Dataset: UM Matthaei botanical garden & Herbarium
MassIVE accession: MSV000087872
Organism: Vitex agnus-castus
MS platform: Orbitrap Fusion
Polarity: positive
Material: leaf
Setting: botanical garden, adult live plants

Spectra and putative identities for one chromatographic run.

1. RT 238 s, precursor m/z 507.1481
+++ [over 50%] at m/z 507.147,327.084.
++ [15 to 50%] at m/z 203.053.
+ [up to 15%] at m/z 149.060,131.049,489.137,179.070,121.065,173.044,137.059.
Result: Likely formula C22H28O12 ([M+Na]+, ion C22H28NaO12+). Confidence 0.96.
Assigned peaks: 121.065: C8H9O+; 131.049: C9H7O+; 137.059: C8H9O2+; 149.060: C9H9O2+; 173.044: C7H9O5+; 179.070: C10H11O3+; 203.053: C6H12NaO6+; 327.084: C16H16NaO6+ loss of C6H12O6; 489.137: C22H26NaO11+ loss of H2O; 507.147: C22H28NaO12+ precursor
Structure candidates for C22H28O12 [M+Na]+, most likely first: O=C(OC1CC(O)(CO)C2C(OC3OC(CO)C(O)C(O)C3O)OC=CC12)c1ccc(O)cc1 (8%); 3,4-Dihydrocatalposide, O=C(OC1C2CCOC(OC3OC(CO)C(O)C(O)C3O)C2C2(CO)OC12)c1ccc(O)cc1 (4%); none of these (88%)

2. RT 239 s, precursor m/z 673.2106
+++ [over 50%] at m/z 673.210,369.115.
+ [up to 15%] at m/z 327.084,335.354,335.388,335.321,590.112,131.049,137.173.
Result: Likely formula C31H38O15 ([M+Na]+, ion C31H38NaO15+). Likely class: Prenol lipids. Confidence 0.97.
Assigned peaks: 131.049: C9H7O+; 327.084: C16H16NaO6+; 369.115: C15H22NaO9+; 673.210: C31H38NaO15+ precursor

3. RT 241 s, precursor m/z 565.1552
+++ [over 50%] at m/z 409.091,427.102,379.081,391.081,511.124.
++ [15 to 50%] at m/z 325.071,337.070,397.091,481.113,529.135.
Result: Neutral formula C26H28O14 ([M+H]+); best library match Isoschaftoside, SMILES O=c1cc(-c2ccc(O)cc2)oc2c(C3OC(CO)C(O)C(O)C3O)c(O)c(C3OCC(O)C(O)C3O)c(O)c12. The spectrum does not separate it from Schaftoside (O=c1cc(-c2ccc(O)cc2)oc2c(C3OCC(O)C(O)C3O)c(O)c(C3OC(CO)C(O)C(O)C3O)c(O)c12).
Assigned peaks: 325.071: C18H13O6+; 337.070: C19H13O6+; 397.091: C21H17O8+ loss of C5H12O6; 427.102: C22H19O9+ loss of C4H10O5; 481.113: C25H21O10+ loss of CH8O4; 511.124: C26H23O11+ loss of 3 H2O; 529.135: C26H25O12+ loss of 2 H2O

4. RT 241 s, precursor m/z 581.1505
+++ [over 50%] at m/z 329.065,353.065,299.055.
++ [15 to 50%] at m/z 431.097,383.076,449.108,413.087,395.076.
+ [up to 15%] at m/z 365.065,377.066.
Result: Composition C26H29O15+; not identified further. Likely class: Flavonoids. Confidence 1.00.
Assigned peaks: 299.055: C16H11O6+; 329.065: C17H13O7+; 353.065: C19H13O7+; 383.076: C20H15O8+ loss of C6H14O7; 413.087: C21H17O9+ loss of C5H12O6; 431.097: C21H19O10+ loss of C5H10O5; 449.108: C21H21O11+ loss of C5H8O4

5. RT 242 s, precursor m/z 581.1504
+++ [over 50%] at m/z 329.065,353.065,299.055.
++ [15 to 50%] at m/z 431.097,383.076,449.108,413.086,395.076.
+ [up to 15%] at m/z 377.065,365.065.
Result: Composition C26H29O15+; not identified further. Confidence 1.00.
Assigned peaks: 299.055: C16H11O6+; 329.065: C17H13O7+; 353.065: C19H13O7+; 383.076: C20H15O8+ loss of C6H14O7; 413.086: C21H17O9+ loss of C5H12O6; 431.097: C21H19O10+ loss of C5H10O5; 449.108: C21H21O11+ loss of C5H8O4

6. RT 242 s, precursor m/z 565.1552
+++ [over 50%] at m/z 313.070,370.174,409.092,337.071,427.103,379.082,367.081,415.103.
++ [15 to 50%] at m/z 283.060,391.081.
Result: [M+H]+ of C26H28O14: Schaftoside, O=c1cc(-c2ccc(O)cc2)oc2c(C3OCC(O)C(O)C3O)c(O)c(C3OC(CO)C(O)C(O)C3O)c(O)c12, or an isomer much like it. Confidence 0.91.
Assigned peaks: 283.060: C16H11O5+; 313.070: C17H13O6+; 337.071: C19H13O6+; 367.081: C20H15O7+ loss of C6H14O7; 415.103: C21H19O9+ loss of C5H10O5; 427.103: C22H19O9+ loss of C4H10O5
Structure candidates for C26H28O14 [M+H]+, most likely first: Schaftoside, O=c1cc(-c2ccc(O)cc2)oc2c(C3OCC(O)C(O)C3O)c(O)c(C3OC(CO)C(O)C(O)C3O)c(O)c12 (26%); Isoschaftoside, O=c1cc(-c2ccc(O)cc2)oc2c(C3OC(CO)C(O)C(O)C3O)c(O)c(C3OCC(O)C(O)C3O)c(O)c12 (18%); O=c1c(C2OCC(O)C(O)C2O)c(-c2ccc(O)cc2)oc2cc(O)c(C3OC(CO)C(O)C(O)C3O)c(O)c12 (4%); none of these (52%)

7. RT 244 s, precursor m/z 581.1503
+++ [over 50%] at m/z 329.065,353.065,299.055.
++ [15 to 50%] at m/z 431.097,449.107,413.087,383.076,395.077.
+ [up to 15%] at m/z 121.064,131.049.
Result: Composition C26H29O15+; not identified further. Likely class: Flavonoids. Confidence 1.00.
Assigned peaks: 121.064: C8H9O+; 131.049: C9H7O+; 299.055: C16H11O6+; 329.065: C17H13O7+; 353.065: C19H13O7+; 383.076: C20H15O8+ loss of C6H14O7; 413.087: C21H17O9+ loss of C5H12O6; 431.097: C21H19O10+ loss of C5H10O5; 449.107: C21H21O11+ loss of C5H8O4

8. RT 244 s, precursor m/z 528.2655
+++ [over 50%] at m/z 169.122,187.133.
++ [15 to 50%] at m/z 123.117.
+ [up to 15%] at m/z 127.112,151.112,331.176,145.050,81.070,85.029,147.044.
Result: Likely formula C22H38O13 ([M+NH4]+, ion C22H42NO13+). Confidence 0.99.
Assigned peaks: 81.070: C6H9+; 123.117: C9H15+; 127.112: C8H15O+; 145.050: C6H9O4+; 151.112: C10H15O+; 169.122: C10H17O2+; 187.133: C10H19O3+; 331.176: C16H27O7+ loss of C6H15NO6

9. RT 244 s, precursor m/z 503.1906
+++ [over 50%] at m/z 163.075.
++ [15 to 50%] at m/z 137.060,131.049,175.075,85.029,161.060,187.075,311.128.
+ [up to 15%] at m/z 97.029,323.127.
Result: Composition C26H31O10+; not identified further. Confidence 0.99.
Assigned peaks: 85.029: C4H5O2+; 97.029: C5H5O2+; 131.049: C9H7O+; 137.060: C8H9O2+; 161.060: C10H9O2+; 163.075: C10H11O2+; 175.075: C11H11O2+; 187.075: C12H11O2+; 311.128: C19H19O4+ loss of C7H12O6; 323.127: C20H19O4+ loss of C6H12O6

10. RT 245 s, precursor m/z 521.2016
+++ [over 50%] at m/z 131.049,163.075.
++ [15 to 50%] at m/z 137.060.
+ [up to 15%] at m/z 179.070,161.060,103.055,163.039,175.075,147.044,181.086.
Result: Composition C26H33O11+; not identified further. Confidence 1.00.
Assigned peaks: 103.055: C8H7+; 131.049: C9H7O+; 137.060: C8H9O2+; 161.060: C10H9O2+; 163.039: C9H7O3+; 163.075: C10H11O2+; 179.070: C10H11O3+

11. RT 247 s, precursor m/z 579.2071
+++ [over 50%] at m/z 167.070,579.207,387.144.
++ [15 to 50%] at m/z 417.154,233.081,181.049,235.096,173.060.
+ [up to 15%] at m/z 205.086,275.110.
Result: Composition C28H35O13+; not identified further. Likely class: Lignan glycosides. Confidence 1.00.
Assigned peaks: 167.070: C9H11O3+; 173.060: C11H9O2+; 181.049: C9H9O4+; 205.086: C12H13O3+; 233.081: C13H13O4+; 235.096: C13H15O4+; 387.144: C21H23O7+ loss of C7H12O6; 417.154: C22H25O8+ loss of C6H10O5; 579.207: C28H35O13+ precursor

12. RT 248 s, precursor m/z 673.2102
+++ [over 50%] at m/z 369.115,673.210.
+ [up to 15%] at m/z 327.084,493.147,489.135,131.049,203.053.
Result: Likely formula C31H38O15 ([M+Na]+, ion C31H38NaO15+). Likely class: Prenol lipids. Confidence 0.98.
Assigned peaks: 327.084: C16H16NaO6+; 369.115: C15H22NaO9+; 673.210: C31H38NaO15+ precursor

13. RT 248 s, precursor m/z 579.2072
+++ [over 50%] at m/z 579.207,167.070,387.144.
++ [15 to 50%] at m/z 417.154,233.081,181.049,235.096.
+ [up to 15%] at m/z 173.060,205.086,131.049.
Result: Composition C28H35O13+; not identified further. Confidence 1.00.
Assigned peaks: 167.070: C9H11O3+; 173.060: C11H9O2+; 181.049: C9H9O4+; 205.086: C12H13O3+; 233.081: C13H13O4+; 235.096: C13H15O4+; 387.144: C21H23O7+ loss of C7H12O6; 417.154: C22H25O8+ loss of C6H10O5; 579.207: C28H35O13+ precursor

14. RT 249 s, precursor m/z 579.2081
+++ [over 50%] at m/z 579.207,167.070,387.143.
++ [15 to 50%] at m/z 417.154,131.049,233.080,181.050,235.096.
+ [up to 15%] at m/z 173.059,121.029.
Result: Composition C28H35O13+; not identified further. Likely class: Lignan glycosides. Confidence 1.00.
Assigned peaks: 121.029: C7H5O2+; 131.049: C9H7O+; 167.070: C9H11O3+; 181.050: C9H9O4+; 233.080: C13H13O4+; 235.096: C13H15O4+; 387.143: C21H23O7+ loss of C7H12O6; 417.154: C22H25O8+ loss of C6H10O5; 579.207: C28H35O13+ precursor
Structure candidates for C28H36O14 [M+H-H2O]+, most likely first: COc1cc(C2OCC3(OC4OC(CO)C(O)C(O)C4O)C(c4cc(OC)c(O)c(OC)c4)OCC23)cc(OC)c1O (15%); none of these (85%)

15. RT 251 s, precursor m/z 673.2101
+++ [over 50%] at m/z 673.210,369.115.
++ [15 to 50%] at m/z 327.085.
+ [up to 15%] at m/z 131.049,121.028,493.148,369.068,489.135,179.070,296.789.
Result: Likely formula C31H38O15 ([M+Na]+, ion C31H38NaO15+). Confidence 0.96.
Assigned peaks: 121.028: C7H5O2+; 131.049: C9H7O+; 179.070: C10H11O3+; 369.115: C15H22NaO9+; 489.135: C22H26NaO11+ loss of C9H12O4; 493.148: C25H26NaO9+ loss of C6H12O6; 673.210: C31H38NaO15+ precursor

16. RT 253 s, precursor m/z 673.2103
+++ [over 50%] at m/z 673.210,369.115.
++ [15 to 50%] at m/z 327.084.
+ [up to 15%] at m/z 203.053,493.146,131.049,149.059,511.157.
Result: Likely formula C31H38O15 ([M+Na]+, ion C31H38NaO15+). Likely class: Prenol lipids. Confidence 0.99.
Assigned peaks: 203.053: C6H12NaO6+; 327.084: C16H16NaO6+; 369.115: C15H22NaO9+; 493.146: C25H26NaO9+ loss of C6H12O6; 673.210: C31H38NaO15+ precursor

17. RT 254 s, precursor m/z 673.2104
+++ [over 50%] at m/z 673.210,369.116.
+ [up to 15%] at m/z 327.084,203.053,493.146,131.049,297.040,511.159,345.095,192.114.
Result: Likely formula C31H38O15 ([M+Na]+, ion C31H38NaO15+). Confidence 0.97.
Assigned peaks: 131.049: C9H7O+; 203.053: C6H12NaO6+; 297.040: C16H9O6+; 327.084: C16H16NaO6+; 369.116: C15H22NaO9+; 493.146: C25H26NaO9+ loss of C6H12O6; 511.159: C25H28NaO10+ loss of C6H10O5; 673.210: C31H38NaO15+ precursor

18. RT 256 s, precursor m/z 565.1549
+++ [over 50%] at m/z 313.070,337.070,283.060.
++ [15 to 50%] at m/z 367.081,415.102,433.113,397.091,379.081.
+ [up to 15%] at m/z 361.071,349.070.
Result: Likely formula C26H28O14 ([M+H]+, ion C26H29O14+). Confidence 0.96.
Assigned peaks: 283.060: C16H11O5+; 313.070: C17H13O6+; 337.070: C19H13O6+; 367.081: C20H15O7+ loss of C6H14O7; 397.091: C21H17O8+ loss of C5H12O6; 415.102: C21H19O9+ loss of C5H10O5; 433.113: C21H21O10+ loss of C5H8O4
Structure candidates for C26H28O14 [M+H]+, most likely first: O=c1cc(-c2ccc(O)cc2)oc2c(C3OC(CO)C(O)C(O)C3OC3OCC(O)C(O)C3O)c(O)cc(O)c12 (34%); Isovitexin 2''-O-arabinoside, O=c1cc(-c2ccc(O)cc2)oc2cc(O)c(C3OC(CO)C(O)C(O)C3OC3OCC(O)C(O)C3O)c(O)c12 (13%); none of these (53%)

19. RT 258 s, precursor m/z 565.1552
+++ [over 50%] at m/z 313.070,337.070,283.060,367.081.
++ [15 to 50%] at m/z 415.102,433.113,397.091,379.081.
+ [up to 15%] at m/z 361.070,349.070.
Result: Likely formula C26H28O14 ([M+H]+, ion C26H29O14+). Confidence 0.97.
Assigned peaks: 283.060: C16H11O5+; 313.070: C17H13O6+; 337.070: C19H13O6+; 367.081: C20H15O7+ loss of C6H14O7; 397.091: C21H17O8+ loss of C5H12O6; 415.102: C21H19O9+ loss of C5H10O5; 433.113: C21H21O10+ loss of C5H8O4
Structure candidates for C26H28O14 [M+H]+, most likely first: O=c1cc(-c2ccc(O)cc2)oc2c(C3OC(CO)C(O)C(O)C3OC3OCC(O)C(O)C3O)c(O)cc(O)c12 (34%); Isovitexin 2''-O-arabinoside, O=c1cc(-c2ccc(O)cc2)oc2cc(O)c(C3OC(CO)C(O)C(O)C3OC3OCC(O)C(O)C3O)c(O)c12 (13%); none of these (53%)

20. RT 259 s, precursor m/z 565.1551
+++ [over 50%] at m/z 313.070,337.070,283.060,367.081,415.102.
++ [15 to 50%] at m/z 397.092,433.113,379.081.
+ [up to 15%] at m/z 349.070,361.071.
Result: Likely formula C26H28O14 ([M+H]+, ion C26H29O14+). Confidence 0.96.
Assigned peaks: 283.060: C16H11O5+; 313.070: C17H13O6+; 337.070: C19H13O6+; 367.081: C20H15O7+ loss of C6H14O7; 397.092: C21H17O8+ loss of C5H12O6; 415.102: C21H19O9+ loss of C5H10O5; 433.113: C21H21O10+ loss of C5H8O4
Structure candidates for C26H28O14 [M+H]+, most likely first: O=c1cc(-c2ccc(O)cc2)oc2c(C3OC(CO)C(O)C(O)C3OC3OCC(O)C(O)C3O)c(O)cc(O)c12 (34%); Isovitexin 2''-O-arabinoside, O=c1cc(-c2ccc(O)cc2)oc2cc(O)c(C3OC(CO)C(O)C(O)C3OC3OCC(O)C(O)C3O)c(O)c12 (13%); none of these (53%)

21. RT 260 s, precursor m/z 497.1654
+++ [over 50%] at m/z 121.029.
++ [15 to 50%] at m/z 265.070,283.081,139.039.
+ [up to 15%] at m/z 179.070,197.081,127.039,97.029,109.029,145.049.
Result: Composition C23H29O12+; not identified further. Confidence 1.00.
Assigned peaks: 97.029: C5H5O2+; 121.029: C7H5O2+; 127.039: C6H7O3+; 139.039: C7H7O3+; 179.070: C10H11O3+; 197.081: C10H13O4+; 265.070: C13H13O6+; 283.081: C13H15O7+

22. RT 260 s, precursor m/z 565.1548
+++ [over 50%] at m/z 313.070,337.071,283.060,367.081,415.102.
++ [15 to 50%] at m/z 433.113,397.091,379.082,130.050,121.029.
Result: Likely formula C26H28O14 ([M+H]+, ion C26H29O14+). Confidence 0.94.
Assigned peaks: 121.029: C7H5O2+; 283.060: C16H11O5+; 313.070: C17H13O6+; 337.071: C19H13O6+; 367.081: C20H15O7+ loss of C6H14O7; 397.091: C21H17O8+ loss of C5H12O6; 415.102: C21H19O9+ loss of C5H10O5; 433.113: C21H21O10+ loss of C5H8O4
Structure candidates for C26H28O14 [M+H]+, most likely first: O=c1cc(-c2ccc(O)cc2)oc2c(C3OC(CO)C(O)C(O)C3OC3OCC(O)C(O)C3O)c(O)cc(O)c12 (34%); Isovitexin 2''-O-arabinoside, O=c1cc(-c2ccc(O)cc2)oc2cc(O)c(C3OC(CO)C(O)C(O)C3OC3OCC(O)C(O)C3O)c(O)c12 (13%); none of these (53%)

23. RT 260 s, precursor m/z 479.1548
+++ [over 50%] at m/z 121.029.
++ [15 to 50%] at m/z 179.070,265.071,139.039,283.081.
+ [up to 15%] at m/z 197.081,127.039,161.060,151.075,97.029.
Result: Composition C23H27O11+; not identified further. Likely class: Prenol lipids. Confidence 1.00.
Assigned peaks: 97.029: C5H5O2+; 121.029: C7H5O2+; 127.039: C6H7O3+; 139.039: C7H7O3+; 151.075: C9H11O2+; 161.060: C10H9O2+; 179.070: C10H11O3+; 197.081: C10H13O4+; 265.071: C13H13O6+; 283.081: C13H15O7+ loss of C10H12O4

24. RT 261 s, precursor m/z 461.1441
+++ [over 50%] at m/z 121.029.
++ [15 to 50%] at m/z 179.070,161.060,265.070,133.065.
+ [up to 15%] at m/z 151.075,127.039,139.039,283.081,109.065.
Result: Composition C23H25O10+; not identified further. Confidence 1.00.
Assigned peaks: 109.065: C7H9O+; 121.029: C7H5O2+; 127.039: C6H7O3+; 133.065: C9H9O+; 139.039: C7H7O3+; 151.075: C9H11O2+; 161.060: C10H9O2+; 179.070: C10H11O3+; 265.070: C13H13O6+ loss of C10H12O4; 283.081: C13H15O7+ loss of C10H10O3

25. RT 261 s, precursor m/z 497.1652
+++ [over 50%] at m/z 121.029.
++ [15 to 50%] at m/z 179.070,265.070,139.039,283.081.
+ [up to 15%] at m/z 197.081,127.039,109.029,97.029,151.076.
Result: Composition C23H29O12+; not identified further. Confidence 1.00.
Assigned peaks: 97.029: C5H5O2+; 109.029: C6H5O2+; 121.029: C7H5O2+; 127.039: C6H7O3+; 139.039: C7H7O3+; 151.076: C9H11O2+; 179.070: C10H11O3+; 197.081: C10H13O4+; 265.070: C13H13O6+; 283.081: C13H15O7+

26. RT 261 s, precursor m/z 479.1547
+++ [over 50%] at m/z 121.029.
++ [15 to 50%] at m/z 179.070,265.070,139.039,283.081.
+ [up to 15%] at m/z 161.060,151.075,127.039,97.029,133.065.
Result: Composition C23H27O11+; not identified further. Confidence 1.00.
Assigned peaks: 97.029: C5H5O2+; 121.029: C7H5O2+; 127.039: C6H7O3+; 133.065: C9H9O+; 139.039: C7H7O3+; 151.075: C9H11O2+; 161.060: C10H9O2+; 179.070: C10H11O3+; 265.070: C13H13O6+; 283.081: C13H15O7+ loss of C10H12O4

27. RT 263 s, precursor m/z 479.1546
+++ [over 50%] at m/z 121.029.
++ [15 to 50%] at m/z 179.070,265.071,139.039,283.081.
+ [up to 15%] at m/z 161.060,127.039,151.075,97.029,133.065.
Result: Composition C23H27O11+; not identified further. Confidence 1.00.
Assigned peaks: 97.029: C5H5O2+; 121.029: C7H5O2+; 127.039: C6H7O3+; 133.065: C9H9O+; 139.039: C7H7O3+; 151.075: C9H11O2+; 161.060: C10H9O2+; 179.070: C10H11O3+; 265.071: C13H13O6+; 283.081: C13H15O7+ loss of C10H12O4

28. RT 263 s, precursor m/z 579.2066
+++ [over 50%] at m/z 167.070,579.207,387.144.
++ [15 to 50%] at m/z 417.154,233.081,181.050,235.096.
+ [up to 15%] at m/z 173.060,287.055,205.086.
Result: Composition C28H35O13+; not identified further. Likely class: Lignan glycosides. Confidence 1.00.
Assigned peaks: 167.070: C9H11O3+; 173.060: C11H9O2+; 181.050: C9H9O4+; 205.086: C12H13O3+; 233.081: C13H13O4+; 235.096: C13H15O4+; 287.055: C15H11O6+; 387.144: C21H23O7+ loss of C7H12O6; 417.154: C22H25O8+ loss of C6H10O5; 579.207: C28H35O13+ precursor
Structure candidates for C28H36O14 [M+H-H2O]+, most likely first: COc1cc(C2OCC3(OC4OC(CO)C(O)C(O)C4O)C(c4cc(OC)c(O)c(OC)c4)OCC23)cc(OC)c1O (15%); none of these (85%)

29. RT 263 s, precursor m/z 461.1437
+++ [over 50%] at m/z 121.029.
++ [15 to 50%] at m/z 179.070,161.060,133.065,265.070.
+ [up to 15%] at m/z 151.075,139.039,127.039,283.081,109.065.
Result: Composition C23H25O10+; not identified further. Confidence 1.00.
Assigned peaks: 109.065: C7H9O+; 121.029: C7H5O2+; 127.039: C6H7O3+; 133.065: C9H9O+; 139.039: C7H7O3+; 151.075: C9H11O2+; 161.060: C10H9O2+; 179.070: C10H11O3+; 265.070: C13H13O6+ loss of C10H12O4; 283.081: C13H15O7+ loss of C10H10O3

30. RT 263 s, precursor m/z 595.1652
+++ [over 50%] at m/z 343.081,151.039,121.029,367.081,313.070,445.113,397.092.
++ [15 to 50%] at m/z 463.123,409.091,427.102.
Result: Composition C27H31O15+; not identified further. Likely class: Flavonoids. Confidence 1.00.
Assigned peaks: 121.029: C7H5O2+; 151.039: C8H7O3+; 313.070: C17H13O6+; 343.081: C18H15O7+; 367.081: C20H15O7+; 397.092: C21H17O8+ loss of C6H14O7; 427.102: C22H19O9+ loss of C5H12O6; 445.113: C22H21O10+ loss of C5H10O5; 463.123: C22H23O11+ loss of C5H8O4

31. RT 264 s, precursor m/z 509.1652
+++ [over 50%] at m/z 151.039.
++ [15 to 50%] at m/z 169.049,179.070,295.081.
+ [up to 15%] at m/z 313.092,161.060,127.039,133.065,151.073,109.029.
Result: Composition C24H29O12+; not identified further. Confidence 0.98.
Assigned peaks: 151.039: C8H7O3+; 161.060: C10H9O2+; 169.049: C8H9O4+; 179.070: C10H11O3+; 295.081: C14H15O7+; 313.092: C14H17O8+ loss of C10H12O4

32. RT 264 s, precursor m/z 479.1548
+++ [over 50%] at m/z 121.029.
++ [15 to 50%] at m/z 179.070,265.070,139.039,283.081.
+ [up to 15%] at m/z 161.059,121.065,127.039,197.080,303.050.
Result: Composition C23H27O11+; not identified further. Likely class: Prenol lipids. Confidence 1.00.
Assigned peaks: 121.029: C7H5O2+; 121.065: C8H9O+; 127.039: C6H7O3+; 139.039: C7H7O3+; 161.059: C10H9O2+; 179.070: C10H11O3+; 197.080: C10H13O4+; 265.070: C13H13O6+; 283.081: C13H15O7+ loss of C10H12O4; 303.050: C15H11O7+ loss of C8H16O4

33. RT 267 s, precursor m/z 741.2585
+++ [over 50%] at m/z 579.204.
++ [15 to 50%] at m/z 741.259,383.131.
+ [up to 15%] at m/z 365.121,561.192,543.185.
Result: Likely formula C32H46O18 ([M+Na]+, ion C32H46NaO18+). Confidence 0.96.
Assigned peaks: 365.121: C16H22NaO8+; 383.131: C16H24NaO9+; 561.192: C26H34NaO12+ loss of C6H12O6; 579.204: C26H36NaO13+ loss of C6H10O5; 741.259: C32H46NaO18+ precursor

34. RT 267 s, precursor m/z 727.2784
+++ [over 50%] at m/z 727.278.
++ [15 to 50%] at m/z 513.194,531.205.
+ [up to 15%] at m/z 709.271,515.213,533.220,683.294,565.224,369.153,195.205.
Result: Likely formula C32H48O17 ([M+Na]+, ion C32H48NaO17+). Likely class: Prenol lipids. Confidence 0.98.
Assigned peaks: 513.194: C22H34NaO12+; 533.220: C22H38NaO13+ loss of C10H10O4; 565.224: C26H38NaO12+ loss of C6H10O5; 709.271: C32H46NaO16+ loss of H2O; 727.278: C32H48NaO17+ precursor
Structure candidates for C32H48O17 [M+Na]+, most likely first: C=CC(C)(CCC=C(C)C(=O)OCC1OC(OC2OC=C(C(=O)O)C3CCC(C)(O)C23)C(O)C(O)C1O)OC1OC(CO)C(O)C(O)C1O (in silico) (5%); CC(=CCO)CCC=C(C)C(=O)OCC1OC(OC2OC=C(C(=O)O)C3CCC(C)(O)C23)C(O)C(O)C1OC1OC(CO)C(O)C(O)C1O (in silico) (5%); none of these (90%)

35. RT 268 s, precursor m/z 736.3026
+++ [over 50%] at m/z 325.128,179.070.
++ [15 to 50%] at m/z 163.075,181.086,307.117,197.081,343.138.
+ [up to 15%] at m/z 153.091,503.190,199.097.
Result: Likely formula C32H46O18 ([M+NH4]+, ion C32H50NO18+). Confidence 0.98.
Assigned peaks: 153.091: C9H13O2+; 163.075: C10H11O2+; 179.070: C10H11O3+; 181.086: C10H13O3+; 197.081: C10H13O4+; 199.097: C10H15O4+; 307.117: C16H19O6+; 325.128: C16H21O7+; 343.138: C16H23O8+

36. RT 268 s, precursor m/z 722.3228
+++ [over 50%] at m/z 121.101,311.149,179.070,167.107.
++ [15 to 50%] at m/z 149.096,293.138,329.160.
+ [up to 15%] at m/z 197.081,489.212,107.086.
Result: Likely formula C32H48O17 ([M+NH4]+, ion C32H52NO17+). Confidence 0.98.
Assigned peaks: 107.086: C8H11+; 121.101: C9H13+; 149.096: C10H13O+; 167.107: C10H15O2+; 179.070: C10H11O3+; 197.081: C10H13O4+; 293.138: C16H21O5+; 311.149: C16H23O6+; 329.160: C16H25O7+

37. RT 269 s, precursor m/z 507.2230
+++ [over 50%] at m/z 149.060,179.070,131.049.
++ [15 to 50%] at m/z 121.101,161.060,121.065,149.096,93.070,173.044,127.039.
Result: Composition C26H35O10+; not identified further. Confidence 1.00.
Assigned peaks: 93.070: C7H9+; 121.065: C8H9O+; 121.101: C9H13+; 127.039: C6H7O3+; 131.049: C9H7O+; 149.060: C9H9O2+; 149.096: C10H13O+; 161.060: C10H9O2+; 173.044: C7H9O5+; 179.070: C10H11O3+

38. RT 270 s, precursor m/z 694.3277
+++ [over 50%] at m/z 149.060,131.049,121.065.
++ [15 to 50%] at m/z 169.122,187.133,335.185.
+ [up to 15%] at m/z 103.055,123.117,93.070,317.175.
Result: Likely formula C31H48O16 ([M+NH4]+, ion C31H52NO16+). Likely class: Prenol lipids. Confidence 1.00.
Assigned peaks: 93.070: C7H9+; 103.055: C8H7+; 121.065: C8H9O+; 123.117: C9H15+; 131.049: C9H7O+; 149.060: C9H9O2+; 169.122: C10H17O2+; 187.133: C10H19O3+; 317.175: C19H25O4+; 335.185: C19H27O5+
Structure candidates for C31H48O16 [M+NH4]+, most likely first: CC(=CCCC(C)CCOC1OC(CO)C(O)C(O)C1O)C(=O)OCC1=CC(O)C2C=COC(OC3OC(CO)C(O)C(O)C3O)C12 (in silico) (11%); none of these (89%)
